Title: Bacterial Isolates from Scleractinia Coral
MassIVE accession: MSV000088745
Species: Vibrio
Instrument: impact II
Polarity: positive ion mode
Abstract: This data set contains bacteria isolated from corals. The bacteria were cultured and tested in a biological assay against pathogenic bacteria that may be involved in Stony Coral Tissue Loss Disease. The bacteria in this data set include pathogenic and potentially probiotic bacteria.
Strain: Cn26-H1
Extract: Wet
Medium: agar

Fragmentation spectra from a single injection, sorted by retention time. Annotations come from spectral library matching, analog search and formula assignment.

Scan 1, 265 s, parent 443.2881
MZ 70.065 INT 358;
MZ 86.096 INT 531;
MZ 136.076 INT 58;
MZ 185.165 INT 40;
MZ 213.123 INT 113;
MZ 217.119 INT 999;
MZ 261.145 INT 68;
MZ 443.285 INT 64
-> C21H39N4O6+; most likely C21H38N4O6 as [M+H]+. No structure assigned.
Annotated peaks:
443.285 = C21H39N4O6+ precursor
261.145 = C11H21N2O5+ (loss of C10H18N2O)
217.119 = C9H17N2O4+
213.123 = C10H17N2O3+
136.076 = C8H10NO+
86.096 = C5H12N+
70.065 = C4H8N+
Structure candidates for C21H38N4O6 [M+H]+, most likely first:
CCC(C)C(N)C(=O)NC(C(=O)N1CCCC1C(=O)NC(C(=O)O)C(C)O)C(C)CC (in silico) 0.05
CCC(C)C(NC(=O)C(N)CC(C)C)C(=O)N1CCCC1C(=O)NC(C(=O)O)C(C)O (in silico) 0.04
CCC(C)C(N)C(=O)NC(CC(C)C)C(=O)N1CCCC1C(=O)NC(C(=O)O)C(C)O (in silico) 0.03
not listed 0.88

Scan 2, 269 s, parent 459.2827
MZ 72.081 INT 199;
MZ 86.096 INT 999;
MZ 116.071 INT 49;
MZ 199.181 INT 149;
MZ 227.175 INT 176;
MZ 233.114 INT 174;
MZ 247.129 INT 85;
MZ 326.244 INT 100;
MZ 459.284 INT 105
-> C21H39N4O7+; most likely C21H38N4O7 as [M+H]+. No structure assigned.
Annotated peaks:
459.284 = C21H39N4O7+ precursor
326.244 = C17H32N3O3+ (loss of C4H7NO4)
247.129 = C10H19N2O5+
233.114 = C9H17N2O5+
227.175 = C12H23N2O2+
199.181 = C11H23N2O+
116.071 = C5H10NO2+
86.096 = C5H12N+
72.081 = C4H10N+

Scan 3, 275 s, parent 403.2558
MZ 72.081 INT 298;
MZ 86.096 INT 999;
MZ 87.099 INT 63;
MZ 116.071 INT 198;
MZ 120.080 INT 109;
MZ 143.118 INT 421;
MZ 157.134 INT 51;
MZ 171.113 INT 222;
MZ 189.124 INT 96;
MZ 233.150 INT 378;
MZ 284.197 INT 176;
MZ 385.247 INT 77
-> C18H35N4O6+; most likely C18H34N4O6 as [M+H]+. No structure assigned. Likely class: Polypeptides.
Annotated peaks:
284.197 = C14H26N3O3+ (loss of C4H9NO3)
233.150 = C10H21N2O4+ (loss of C8H14N2O2)
189.124 = C8H17N2O3+
171.113 = C8H15N2O2+
157.134 = C8H17N2O+
143.118 = C7H15N2O+
120.080 = C8H10N+
116.071 = C5H10NO2+
86.096 = C5H12N+
72.081 = C4H10N+

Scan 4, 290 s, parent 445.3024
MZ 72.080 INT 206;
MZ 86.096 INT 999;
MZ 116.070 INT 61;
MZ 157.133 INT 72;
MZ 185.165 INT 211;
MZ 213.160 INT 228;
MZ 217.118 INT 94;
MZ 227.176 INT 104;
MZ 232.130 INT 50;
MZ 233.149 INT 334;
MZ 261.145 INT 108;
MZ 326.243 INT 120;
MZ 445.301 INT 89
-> C21H41N4O6+; most likely C21H40N4O6 as [M+H]+. No structure assigned.
Annotated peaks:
445.301 = C21H41N4O6+ precursor
326.243 = C17H32N3O3+ (loss of C4H9NO3)
261.145 = C11H21N2O5+ (loss of C10H20N2O)
233.149 = C10H21N2O4+
232.130 = C9H18N3O4+
227.176 = C12H23N2O2+
217.118 = C9H17N2O4+
213.160 = C11H21N2O2+
185.165 = C10H21N2O+
157.133 = C8H17N2O+
116.070 = C5H10NO2+
86.096 = C5H12N+
72.080 = C4H10N+

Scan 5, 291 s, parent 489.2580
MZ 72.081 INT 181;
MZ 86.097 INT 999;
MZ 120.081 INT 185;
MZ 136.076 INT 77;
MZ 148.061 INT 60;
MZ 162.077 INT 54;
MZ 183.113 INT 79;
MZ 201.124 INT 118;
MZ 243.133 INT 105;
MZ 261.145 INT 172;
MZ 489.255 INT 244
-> Composition C21H37N4O9+; not identified further. Likely class: Polypeptides.
Annotated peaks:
489.255 = C21H37N4O9+ precursor
261.145 = C11H21N2O5+
201.124 = C9H17N2O3+
183.113 = C9H15N2O2+
162.077 = C6H12NO4+
148.061 = C5H10NO4+
136.076 = C8H10NO+
120.081 = C8H10N+
86.097 = C5H12N+
72.081 = C4H10N+

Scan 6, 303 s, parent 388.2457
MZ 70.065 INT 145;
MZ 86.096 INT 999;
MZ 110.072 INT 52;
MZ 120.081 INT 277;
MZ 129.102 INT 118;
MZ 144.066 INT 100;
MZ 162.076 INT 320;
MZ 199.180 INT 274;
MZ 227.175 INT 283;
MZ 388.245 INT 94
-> C18H34N3O6+; most likely C18H33N3O6 as [M+H]+. No structure assigned.
Annotated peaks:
388.245 = C18H34N3O6+ precursor
227.175 = C12H23N2O2+ (loss of C6H11NO4)
199.180 = C11H23N2O+ (loss of C7H11NO5)
162.076 = C6H12NO4+
144.066 = C6H10NO3+
129.102 = C6H13N2O+
120.081 = C8H10N+
110.072 = C5H8N3+
86.096 = C5H12N+
70.065 = C4H8N+

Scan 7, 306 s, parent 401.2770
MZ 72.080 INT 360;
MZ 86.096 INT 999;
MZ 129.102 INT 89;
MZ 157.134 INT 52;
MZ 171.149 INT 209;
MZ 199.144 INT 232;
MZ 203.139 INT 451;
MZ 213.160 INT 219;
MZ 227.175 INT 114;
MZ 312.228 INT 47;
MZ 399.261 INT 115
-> C19H37N4O5+; most likely C19H36N4O5 as [M+H]+. No structure assigned.
Annotated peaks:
312.228 = C16H30N3O3+ (loss of C3H7NO2)
227.175 = C12H23N2O2+ (loss of C7H14N2O3)
213.160 = C11H21N2O2+ (loss of C8H16N2O3)
203.139 = C9H19N2O3+ (loss of C10H18N2O2)
199.144 = C10H19N2O2+
171.149 = C9H19N2O+
157.134 = C8H17N2O+
129.102 = C6H13N2O+
86.096 = C5H12N+
72.080 = C4H10N+
Structure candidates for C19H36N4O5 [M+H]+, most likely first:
CCC(C)C(NC(=O)C(NC(=O)C(N)C(C)C)C(C)C)C(=O)NC(C)C(=O)O 0.13
CCC(C)C(NC(=O)C(C)NC(=O)C(NC(=O)C(N)C(C)C)C(C)C)C(=O)O (in silico) 0.06
CC(C)CC(NC(=O)C(C)NC(=O)C(NC(=O)C(N)C(C)C)C(C)C)C(=O)O (in silico) 0.05
not listed 0.76

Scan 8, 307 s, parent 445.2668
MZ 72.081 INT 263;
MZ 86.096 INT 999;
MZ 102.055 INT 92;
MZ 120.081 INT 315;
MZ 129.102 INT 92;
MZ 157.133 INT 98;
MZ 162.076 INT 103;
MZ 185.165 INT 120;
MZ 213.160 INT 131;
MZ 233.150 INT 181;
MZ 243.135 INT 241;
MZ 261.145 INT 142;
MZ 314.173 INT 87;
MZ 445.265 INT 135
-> C20H37N4O7+; most likely C20H36N4O7 as [M+H]+. No structure assigned.
Annotated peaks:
445.265 = C20H37N4O7+ precursor
261.145 = C11H21N2O5+ (loss of C9H16N2O2)
243.135 = C11H19N2O4+
233.150 = C10H21N2O4+
213.160 = C11H21N2O2+
185.165 = C10H21N2O+
162.076 = C6H12NO4+
157.133 = C8H17N2O+
129.102 = C6H13N2O+
120.081 = C8H10N+
102.055 = C4H8NO2+
86.096 = C5H12N+
72.081 = C4H10N+

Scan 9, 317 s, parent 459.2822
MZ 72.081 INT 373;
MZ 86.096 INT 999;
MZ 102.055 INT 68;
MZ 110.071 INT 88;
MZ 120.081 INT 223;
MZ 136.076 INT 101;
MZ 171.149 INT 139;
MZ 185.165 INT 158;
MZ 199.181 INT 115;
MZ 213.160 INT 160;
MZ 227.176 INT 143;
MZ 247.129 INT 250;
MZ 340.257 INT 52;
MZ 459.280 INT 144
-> C21H39N4O7+; most likely C21H38N4O7 as [M+H]+. No structure assigned.
Annotated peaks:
459.280 = C21H39N4O7+ precursor
247.129 = C10H19N2O5+
227.176 = C12H23N2O2+
213.160 = C11H21N2O2+
199.181 = C11H23N2O+
185.165 = C10H21N2O+
171.149 = C9H19N2O+
136.076 = C8H10NO+
120.081 = C8H10N+
110.071 = C5H8N3+
102.055 = C4H8NO2+
86.096 = C5H12N+
72.081 = C4H10N+

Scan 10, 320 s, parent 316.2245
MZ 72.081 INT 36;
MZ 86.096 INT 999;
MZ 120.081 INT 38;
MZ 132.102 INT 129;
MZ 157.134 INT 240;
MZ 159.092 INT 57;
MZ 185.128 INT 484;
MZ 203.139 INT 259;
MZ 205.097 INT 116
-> C15H30N3O4+; most likely C15H29N3O4 as [M+H]+. No structure assigned.
Annotated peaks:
203.139 = C9H19N2O3+ (loss of C6H11NO)
185.128 = C9H17N2O2+ (loss of C6H13NO2)
159.092 = C10H11N2+ (loss of C5H19NO4)
157.134 = C8H17N2O+ (loss of C7H13NO3)
132.102 = C6H14NO2+ (loss of C9H16N2O2)
86.096 = C5H12N+
Structure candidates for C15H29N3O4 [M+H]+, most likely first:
Leu-Ala-Leu, CC(C)CC(N)C(=O)NC(C)C(=O)NC(CC(C)C)C(=O)O 0.13
not listed 0.87

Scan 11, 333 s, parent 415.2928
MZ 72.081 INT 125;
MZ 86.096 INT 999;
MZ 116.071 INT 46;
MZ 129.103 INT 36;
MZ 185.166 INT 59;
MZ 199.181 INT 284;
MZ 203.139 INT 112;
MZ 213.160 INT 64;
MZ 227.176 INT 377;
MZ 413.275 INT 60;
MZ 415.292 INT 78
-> C20H39N4O5+; most likely C20H38N4O5 as [M+H]+. No structure assigned.
Annotated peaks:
415.292 = C20H39N4O5+ precursor
227.176 = C12H23N2O2+ (loss of C8H16N2O3)
213.160 = C11H21N2O2+
203.139 = C9H19N2O3+
199.181 = C11H23N2O+
185.166 = C10H21N2O+
116.071 = C5H10NO2+
86.096 = C5H12N+
72.081 = C4H10N+

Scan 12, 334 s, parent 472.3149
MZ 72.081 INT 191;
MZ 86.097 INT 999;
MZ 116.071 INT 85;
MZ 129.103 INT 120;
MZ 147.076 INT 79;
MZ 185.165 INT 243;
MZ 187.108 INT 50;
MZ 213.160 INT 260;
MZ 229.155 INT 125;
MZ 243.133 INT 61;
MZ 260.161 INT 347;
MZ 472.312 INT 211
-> C22H42N5O6+; most likely C22H41N5O6 as [M+H]+. No structure assigned.
Annotated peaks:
472.312 = C22H42N5O6+ precursor
260.161 = C11H22N3O4+
229.155 = C11H21N2O3+
213.160 = C11H21N2O2+
187.108 = C8H15N2O3+
185.165 = C10H21N2O+
147.076 = C5H11N2O3+
129.103 = C6H13N2O+
116.071 = C5H10NO2+
86.097 = C5H12N+
72.081 = C4H10N+

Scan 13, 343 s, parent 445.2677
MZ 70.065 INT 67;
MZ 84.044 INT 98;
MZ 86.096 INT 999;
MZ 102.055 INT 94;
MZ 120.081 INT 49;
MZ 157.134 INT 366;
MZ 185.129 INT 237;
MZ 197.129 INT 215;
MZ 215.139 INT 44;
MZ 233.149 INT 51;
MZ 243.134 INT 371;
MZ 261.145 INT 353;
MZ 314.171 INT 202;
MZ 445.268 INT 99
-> C20H37N4O7+; most likely C20H36N4O7 as [M+H]+. No structure assigned. Likely class: Polypeptides.
Annotated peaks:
445.268 = C20H37N4O7+ precursor
314.171 = C14H24N3O5+ (loss of C6H13NO2)
261.145 = C11H21N2O5+ (loss of C9H16N2O2)
243.134 = C11H19N2O4+
233.149 = C10H21N2O4+
215.139 = C10H19N2O3+
197.129 = C10H17N2O2+
185.129 = C9H17N2O2+
157.134 = C8H17N2O+
120.081 = C8H10N+
102.055 = C4H8NO2+
86.096 = C5H12N+
84.044 = C4H6NO+
70.065 = C4H8N+

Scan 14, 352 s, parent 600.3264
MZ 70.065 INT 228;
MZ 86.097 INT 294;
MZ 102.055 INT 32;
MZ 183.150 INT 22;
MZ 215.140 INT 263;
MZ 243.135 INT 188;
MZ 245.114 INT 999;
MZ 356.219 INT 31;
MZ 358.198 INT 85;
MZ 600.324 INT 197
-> C27H46N5O10+; most likely C27H45N5O10 as [M+H]+. No structure assigned. Likely class: Polypeptides.
Annotated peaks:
600.324 = C27H46N5O10+ precursor
358.198 = C16H28N3O6+
245.114 = C10H17N2O5+
243.135 = C11H19N2O4+
215.140 = C10H19N2O3+
86.097 = C5H12N+
70.065 = C4H8N+

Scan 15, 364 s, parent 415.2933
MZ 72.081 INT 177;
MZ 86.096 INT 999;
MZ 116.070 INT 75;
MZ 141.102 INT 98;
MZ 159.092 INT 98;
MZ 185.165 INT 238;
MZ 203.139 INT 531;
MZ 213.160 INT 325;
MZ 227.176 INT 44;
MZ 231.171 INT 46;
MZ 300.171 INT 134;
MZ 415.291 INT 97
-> C20H39N4O5+; most likely C20H38N4O5 as [M+H]+. No structure assigned.
Annotated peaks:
415.291 = C20H39N4O5+ precursor
231.171 = C11H23N2O3+ (loss of C9H16N2O2)
227.176 = C12H23N2O2+ (loss of C8H16N2O3)
213.160 = C11H21N2O2+
203.139 = C9H19N2O3+
185.165 = C10H21N2O+
159.092 = C10H11N2+
141.102 = C7H13N2O+
116.070 = C5H10NO2+
86.096 = C5H12N+
72.081 = C4H10N+

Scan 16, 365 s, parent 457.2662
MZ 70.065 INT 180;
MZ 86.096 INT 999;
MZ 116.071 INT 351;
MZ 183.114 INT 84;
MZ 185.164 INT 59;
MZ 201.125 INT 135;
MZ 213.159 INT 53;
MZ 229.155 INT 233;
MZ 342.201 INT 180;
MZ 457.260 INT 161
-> C21H37N4O7+; most likely C21H36N4O7 as [M+H]+. No structure assigned.
Annotated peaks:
342.201 = C16H28N3O5+ (loss of C5H9NO2)
229.155 = C11H21N2O3+
213.159 = C11H21N2O2+
185.164 = C10H21N2O+
183.114 = C9H15N2O2+
116.071 = C5H10NO2+
86.096 = C5H12N+
70.065 = C4H8N+

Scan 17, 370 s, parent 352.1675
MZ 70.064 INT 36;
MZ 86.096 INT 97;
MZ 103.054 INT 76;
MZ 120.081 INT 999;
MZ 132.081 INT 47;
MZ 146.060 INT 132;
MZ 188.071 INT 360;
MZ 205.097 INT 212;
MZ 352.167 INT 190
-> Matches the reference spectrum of H-phe-trp-oh. Formula C20H21N3O3, ion [M+H]+, structure NC(Cc1ccccc1)C(=O)NC(Cc1c[nH]c2ccccc12)C(=O)O. Stereochemistry is not determined.
Annotated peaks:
352.167 = C20H22N3O3+ precursor
205.097 = C11H13N2O2+ (piece *NC(Cc1c[nH]c2ccccc12)C(=O)O)
188.071 = C11H10NO2+ (piece *C(Cc1c[nH]c2ccccc12)C(=O)O)
146.060 = C9H8NO+
120.081 = C8H10N+ phenylalanine immonium
103.054 = C8H7+

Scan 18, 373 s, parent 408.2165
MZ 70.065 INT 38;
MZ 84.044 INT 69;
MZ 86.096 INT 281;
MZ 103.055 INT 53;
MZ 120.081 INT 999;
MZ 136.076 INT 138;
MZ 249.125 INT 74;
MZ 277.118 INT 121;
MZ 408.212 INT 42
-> C20H30N3O6+; most likely C20H29N3O6 as [M+H]+. No structure assigned. Likely class: Carboxylic acids and derivatives.
Annotated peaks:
408.212 = C20H30N3O6+ precursor
277.118 = C14H17N2O4+ (loss of C6H13NO2)
136.076 = C8H10NO+
120.081 = C8H10N+
86.096 = C5H12N+
84.044 = C4H6NO+

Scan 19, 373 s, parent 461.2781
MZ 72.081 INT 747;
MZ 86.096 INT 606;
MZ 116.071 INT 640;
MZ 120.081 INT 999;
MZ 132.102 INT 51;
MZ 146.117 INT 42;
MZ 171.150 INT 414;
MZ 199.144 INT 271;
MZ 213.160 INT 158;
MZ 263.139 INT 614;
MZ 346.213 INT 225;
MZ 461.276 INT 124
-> C24H37N4O5+; most likely C24H36N4O5 as [M+H]+. No structure assigned. Likely class: Polypeptides.
Annotated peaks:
461.276 = C24H37N4O5+ precursor
346.213 = C19H28N3O3+ (loss of C5H9NO2)
263.139 = C14H19N2O3+ (loss of C10H18N2O2)
213.160 = C11H21N2O2+
199.144 = C10H19N2O2+
171.150 = C9H19N2O+
146.117 = C7H16NO2+
132.102 = C6H14NO2+
120.081 = C8H10N+
116.071 = C5H10NO2+
86.096 = C5H12N+
72.081 = C4H10N+
Structure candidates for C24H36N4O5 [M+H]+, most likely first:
CC(C)C(N)C(=O)NC(C(=O)NC(Cc1ccccc1)C(=O)N1CCCC1C(=O)O)C(C)C (in silico) 0.15
not listed 0.85

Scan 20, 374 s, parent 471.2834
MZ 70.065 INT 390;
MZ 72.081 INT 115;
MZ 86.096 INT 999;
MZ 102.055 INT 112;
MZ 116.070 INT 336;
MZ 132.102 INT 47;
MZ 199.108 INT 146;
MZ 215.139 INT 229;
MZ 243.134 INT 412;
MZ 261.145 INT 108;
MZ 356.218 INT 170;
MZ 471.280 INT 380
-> C22H39N4O7+; most likely C22H38N4O7 as [M+H]+. No structure assigned.
Annotated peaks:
471.280 = C22H39N4O7+ precursor
356.218 = C17H30N3O5+ (loss of C5H9NO2)
261.145 = C11H21N2O5+
243.134 = C11H19N2O4+
215.139 = C10H19N2O3+
199.108 = C9H15N2O3+
132.102 = C6H14NO2+
116.070 = C5H10NO2+
102.055 = C4H8NO2+
86.096 = C5H12N+
72.081 = C4H10N+
70.065 = C4H8N+

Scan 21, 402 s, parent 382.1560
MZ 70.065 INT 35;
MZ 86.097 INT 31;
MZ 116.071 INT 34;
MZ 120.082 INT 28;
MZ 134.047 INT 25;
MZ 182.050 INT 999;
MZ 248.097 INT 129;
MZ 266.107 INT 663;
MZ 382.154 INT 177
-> C16H24N5O4S+; most likely C16H23N5O4S as [M+H]+. No structure assigned.
Annotated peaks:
382.154 = C16H24N5O4S+ precursor
266.107 = C11H16N5OS+ (loss of C5H8O3)
248.097 = C11H14N5S+ (loss of C5H10O4)
182.050 = C6H8N5S+
Structure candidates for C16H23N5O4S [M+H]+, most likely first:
CSc1nc(NCC=C(C)CO)c2ncn(C3CC(O)C(CO)O3)c2n1 (in silico) 0.20
not listed 0.80

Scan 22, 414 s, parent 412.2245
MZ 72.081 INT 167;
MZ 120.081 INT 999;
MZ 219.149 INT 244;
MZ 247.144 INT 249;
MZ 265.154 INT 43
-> C23H30N3O4+; most likely C23H29N3O4 as [M+H]+. No structure assigned.
Annotated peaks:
265.154 = C14H21N2O3+ (loss of C9H9NO)
247.144 = C14H19N2O2+ (loss of C9H11NO2)
219.149 = C13H19N2O+ (loss of C10H11NO3)
120.081 = C8H10N+
72.081 = C4H10N+
Structure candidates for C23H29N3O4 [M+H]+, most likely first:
Val-Phe-Phe, CC(C)C(N)C(=O)NC(Cc1ccccc1)C(=O)NC(Cc1ccccc1)C(=O)O 0.30
Phe-Val-Phe, CC(C)C(NC(=O)C(N)Cc1ccccc1)C(=O)NC(Cc1ccccc1)C(=O)O 0.04
not listed 0.66

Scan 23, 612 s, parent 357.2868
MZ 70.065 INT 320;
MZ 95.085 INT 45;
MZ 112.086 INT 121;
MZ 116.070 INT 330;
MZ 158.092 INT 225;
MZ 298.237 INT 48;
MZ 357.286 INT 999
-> Level 3: C18H36N4O3 | [M+H]+ | Arg-C12:0 or isomer | CCCCCCCCCCCC(=O)NC(CCCN=C(N)N)C(=O)O Chain isomers are possible.
Annotated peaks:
357.286 = C18H37N4O3+ precursor
298.237 = C17H32NO3+ (loss of CH5N3)
158.092 = C6H12N3O2+ (loss of C12H25NO)
116.070 = C5H10NO2+
112.086 = C5H10N3+
95.085 = C7H11+
70.065 = C4H8N+

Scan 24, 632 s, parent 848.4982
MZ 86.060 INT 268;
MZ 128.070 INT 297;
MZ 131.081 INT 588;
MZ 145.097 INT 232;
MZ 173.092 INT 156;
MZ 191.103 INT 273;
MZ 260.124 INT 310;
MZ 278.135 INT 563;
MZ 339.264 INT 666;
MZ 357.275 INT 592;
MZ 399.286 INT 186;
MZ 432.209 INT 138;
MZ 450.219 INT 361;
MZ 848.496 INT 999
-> C38H70N7O14+; most likely C38H69N7O14 as [M+H]+. No structure assigned.
Annotated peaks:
848.496 = C38H70N7O14+ precursor
339.264 = C19H35N2O3+
260.124 = C10H18N3O5+
191.103 = C7H15N2O4+
173.092 = C7H13N2O3+
145.097 = C6H13N2O2+
131.081 = C5H11N2O2+
128.070 = C6H10NO2+
86.060 = C4H8NO+
Structure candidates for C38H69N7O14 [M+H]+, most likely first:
CCCCCCCCCCCC(O)CC(=O)NC(CCCN(O)C(C)=O)C(=O)NC(CCCN(O)C(C)=O)C(=O)NC(CO)C(=O)NC(CCCN(O)C(C)=O)C(=O)O (in silico) 0.20
not listed 0.80

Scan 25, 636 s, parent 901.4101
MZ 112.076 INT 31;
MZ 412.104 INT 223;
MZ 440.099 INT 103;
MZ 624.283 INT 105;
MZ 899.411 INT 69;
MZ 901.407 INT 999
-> No annotation.

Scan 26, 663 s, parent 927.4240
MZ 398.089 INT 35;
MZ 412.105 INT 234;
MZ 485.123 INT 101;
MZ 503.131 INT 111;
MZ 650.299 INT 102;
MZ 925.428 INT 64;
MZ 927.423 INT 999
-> No confident match or formula.

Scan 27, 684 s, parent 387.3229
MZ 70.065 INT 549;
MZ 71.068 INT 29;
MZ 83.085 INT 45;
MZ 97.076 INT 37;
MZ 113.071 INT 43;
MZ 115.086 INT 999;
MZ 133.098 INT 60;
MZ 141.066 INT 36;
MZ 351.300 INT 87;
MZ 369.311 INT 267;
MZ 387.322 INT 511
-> Formula C21H42N2O4, ion [M+H]+. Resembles 3-hydroxyhexadecanoyl ornithine (CCCCCCCCCCCCCC(O)CC(=O)NC(CCCN)C(=O)O) but not peak for peak; possibly an isomer. Chain isomers are possible.
Annotated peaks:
387.322 = C21H43N2O4+ precursor
369.311 = C21H41N2O3+ (loss of H2O)
351.300 = C21H39N2O2+ (loss of 2 H2O)
133.098 = C5H13N2O2+
115.086 = C5H11N2O+
113.071 = C5H9N2O+
83.085 = C6H11+
70.065 = C4H8N+

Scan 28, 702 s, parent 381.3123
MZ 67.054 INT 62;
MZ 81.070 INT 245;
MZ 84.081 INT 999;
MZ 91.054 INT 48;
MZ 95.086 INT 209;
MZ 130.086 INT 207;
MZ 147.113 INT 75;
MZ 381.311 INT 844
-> Level 3: C22H40N2O3 | [M+H]+ | FA 16:2 amide of lysine or isomer. Class: N-acyl amide.
Annotated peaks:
381.311 = C22H41N2O3+ precursor
147.113 = C6H15N2O2+
130.086 = C6H12NO2+
95.086 = C7H11+
84.081 = C5H10N+
81.070 = C6H9+
67.054 = C5H7+

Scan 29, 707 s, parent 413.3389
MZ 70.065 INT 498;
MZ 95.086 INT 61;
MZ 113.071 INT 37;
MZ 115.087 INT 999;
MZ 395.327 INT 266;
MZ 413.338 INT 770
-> C23H45N2O4+; most likely C23H44N2O4 as [M+H]+. No structure assigned.
Annotated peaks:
413.338 = C23H45N2O4+ precursor
395.327 = C23H43N2O3+ (loss of H2O)
115.087 = C5H11N2O+
95.086 = C7H11+
70.065 = C4H8N+

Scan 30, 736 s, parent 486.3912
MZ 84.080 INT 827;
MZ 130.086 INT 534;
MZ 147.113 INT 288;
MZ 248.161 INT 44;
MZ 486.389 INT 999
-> Composition C26H52N3O5+; not identified further. Likely class: Carboxylic acids and derivatives.
Annotated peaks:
486.389 = C26H52N3O5+ precursor
248.161 = C10H22N3O4+
147.113 = C6H15N2O2+
130.086 = C6H12NO2+
84.080 = C5H10N+

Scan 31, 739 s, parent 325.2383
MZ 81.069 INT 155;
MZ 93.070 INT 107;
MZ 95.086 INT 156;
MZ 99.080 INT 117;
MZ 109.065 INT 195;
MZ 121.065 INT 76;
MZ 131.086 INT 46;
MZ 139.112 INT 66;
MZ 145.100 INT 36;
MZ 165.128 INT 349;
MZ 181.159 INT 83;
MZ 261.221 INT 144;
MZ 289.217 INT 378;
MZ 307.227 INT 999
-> C19H33O4+; most likely C19H32O4 as [M+H]+. No structure assigned.
Annotated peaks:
307.227 = C19H31O3+ (loss of H2O)
289.217 = C19H29O2+ (loss of 2 H2O)
261.221 = C18H29O+ (loss of CH2O2 + H2O)
181.159 = C12H21O+ (loss of C7H12O3)
165.128 = C11H17O+ (loss of C8H16O3)
139.112 = C9H15O+ (loss of C10H18O3)
131.086 = C10H11+ (loss of C9H22O4)
121.065 = C8H9O+
109.065 = C7H9O+
99.080 = C6H11O+
95.086 = C7H11+
93.070 = C7H9+
81.069 = C6H9+

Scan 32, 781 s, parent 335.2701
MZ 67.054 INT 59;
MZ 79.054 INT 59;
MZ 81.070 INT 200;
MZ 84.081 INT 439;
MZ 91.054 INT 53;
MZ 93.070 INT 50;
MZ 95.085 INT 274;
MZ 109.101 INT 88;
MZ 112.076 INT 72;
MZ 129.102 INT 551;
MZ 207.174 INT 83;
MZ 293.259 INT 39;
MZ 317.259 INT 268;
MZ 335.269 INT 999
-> Composition C20H35N2O2+; not identified further. Likely class: Carboxylic acids and derivatives.
Annotated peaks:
335.269 = C20H35N2O2+ precursor
317.259 = C20H33N2O+ (loss of H2O)
293.259 = C18H33N2O+ (loss of C2H2O)
207.174 = C14H23O+ (loss of C6H12N2O)
129.102 = C6H13N2O+
112.076 = C6H10NO+
109.101 = C8H13+
95.085 = C7H11+
93.070 = C7H9+
91.054 = C7H7+
84.081 = C5H10N+
81.070 = C6H9+
79.054 = C6H7+
67.054 = C5H7+

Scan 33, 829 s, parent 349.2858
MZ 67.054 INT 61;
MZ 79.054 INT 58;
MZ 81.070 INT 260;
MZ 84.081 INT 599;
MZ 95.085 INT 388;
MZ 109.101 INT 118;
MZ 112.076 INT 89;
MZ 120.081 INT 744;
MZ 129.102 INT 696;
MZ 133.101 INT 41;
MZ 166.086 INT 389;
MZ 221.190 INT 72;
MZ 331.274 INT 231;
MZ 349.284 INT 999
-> Composition C21H37N2O2+; not identified further. Likely class: Carboxylic acids and derivatives.
Annotated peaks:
349.284 = C21H37N2O2+ precursor
331.274 = C21H35N2O+ (loss of H2O)
221.190 = C15H25O+ (loss of C6H12N2O)
166.086 = C9H12NO2+ (loss of C12H25N)
133.101 = C10H13+
129.102 = C6H13N2O+
120.081 = C8H10N+
112.076 = C6H10NO+
109.101 = C8H13+
95.085 = C7H11+
84.081 = C5H10N+
81.070 = C6H9+
79.054 = C6H7+
67.054 = C5H7+
